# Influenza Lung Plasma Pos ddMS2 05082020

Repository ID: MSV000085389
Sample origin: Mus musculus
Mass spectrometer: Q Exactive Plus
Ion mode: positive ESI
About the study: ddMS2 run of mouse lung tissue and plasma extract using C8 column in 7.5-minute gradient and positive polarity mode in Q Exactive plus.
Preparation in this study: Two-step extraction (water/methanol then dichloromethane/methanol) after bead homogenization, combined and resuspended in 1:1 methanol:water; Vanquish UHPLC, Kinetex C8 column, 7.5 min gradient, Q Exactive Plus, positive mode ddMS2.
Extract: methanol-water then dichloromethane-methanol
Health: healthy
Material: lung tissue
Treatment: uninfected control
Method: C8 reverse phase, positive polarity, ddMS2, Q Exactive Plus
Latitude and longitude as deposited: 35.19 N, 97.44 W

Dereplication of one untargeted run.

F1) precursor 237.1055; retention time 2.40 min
# high
191.0640 [C10H11N2S+ (C2H6O lost)], 219.0952 [C12H15N2S+ (H2O lost)], 237.1059 [C12H17N2OS+ precursor]
# mid
147.0918 [C9H11N2+ (C3H6OS lost)], 205.0795 [C11H13N2S+ (CH4O lost)]
# low
81.0703 [C6H9+], 120.0813 [C8H10N+], 173.1081 [C11H13N2+ (CH4OS lost)], 177.0482 [C9H9N2S+ (C3H8O lost)], 178.0564, 220.1029 [C12H16N2S+•]
Call: Ion C12H17N2OS+; neutral C12H16N2OS, RDBE 6; structure open.

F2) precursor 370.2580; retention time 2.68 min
# high
67.0551 [C5H7+], 81.0706 [C6H9+], 95.0861 [C7H11+], 105.0704 [C8H9+], 233.1539, 299.2004 [C20H27O2+ (H9NO3 lost)], 317.2113 [C20H29O3+ (2 H2O + NH3 lost)]
# mid
69.0707 [C5H9+], 72.0815, 79.0549 [C6H7+], 91.0548 [C7H7+], 93.0705 [C7H9+], 107.0861 [C8H11+], 109.1014 [C8H13+], 117.0702 [C9H9+], 119.0859 [C9H11+], 131.0861 [C10H11+], 135.1170 [C10H15+], 147.1173 [C11H15+], 161.1325 [C12H17+], 163.0757 [C10H11O2+], 173.1325 [C13H17+]
Call: Composition C20H36NO5+; not identified further. Likely class: Fatty Acyls.

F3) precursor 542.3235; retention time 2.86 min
# high
104.1075 [C5H14NO+], 184.0736 [C5H15NO4P+]
# mid
86.0970 [C5H12N+], 125.0002 [C2H6O4P+], 542.3251 [C28H49NO7P+ precursor]
# low
60.0816 [C3H10N+], 71.0737, 98.9846 [H4O4P+], 101.0602 [C5H9O2+], 524.3141 [C28H47NO6P+ (H2O lost)]
Call: Composition C28H49NO7P+; not identified further. Likely class: Glycerophospholipids.

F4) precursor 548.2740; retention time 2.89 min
# high
505.2334 [C25H39NaO7P+ (C2H5N lost)]
# mid
67.0551 [C5H7+], 81.0706 [C6H9+], 86.0971 [C5H12N+], 104.1075 [C5H14NO+], 120.9665, 184.0738, 207.9984 [C3H8NNaO6P+], 341.3054 [C21H41O3+], 461.2641, 487.2232 [C25H37NaO6P+ (C2H7NO lost)]
# low
57.0707 [C4H9+], 79.0547 [C6H7+], 88.0400 [C3H6NO2+], 91.0547 [C7H7+], 93.0706 [C7H9+], 95.0862 [C7H11+], 164.0085 [C2H8NNaO4P+], 176.9925 [C3H7NaO5P+], 195.0035 [C3H9NaO6P+], 363.2888 [C21H40NaO3+], 443.2534 [C21H41NaO6P+]
Call: Composition C27H44NNaO7P+; not identified further. Likely class: Glycerophospholipids.

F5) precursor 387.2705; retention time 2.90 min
# high
387.2716 [C19H40NaO6+ precursor]
# mid
67.0550 [C5H7+]
# low
55.0550 [C4H7+], 57.0343 [C3H5O+], 69.0707 [C5H9+], 79.0549 [C6H7+], 81.0705 [C6H9+], 85.0290 [C4H5O2+], 91.0548 [C7H7+], 93.0704 [C7H9+], 95.0497 [C6H7O+], 95.0861 [C7H11+], 105.0704 [C8H9+], 107.0859 [C8H11+], 109.1015 [C8H13+], 117.0702 [C9H9+], 119.0859 [C9H11+], 121.1014 [C9H13+], 131.0858 [C10H11+], 133.1014 [C10H13+], 135.1170 [C10H15+], 145.1011 [C11H13+]
Call: C19H40NaO6+; most likely C19H40O6 as [M+Na]+. No structure assigned. Likely class: Organooxygen compounds. Another ion of the same compound would help confirm this.
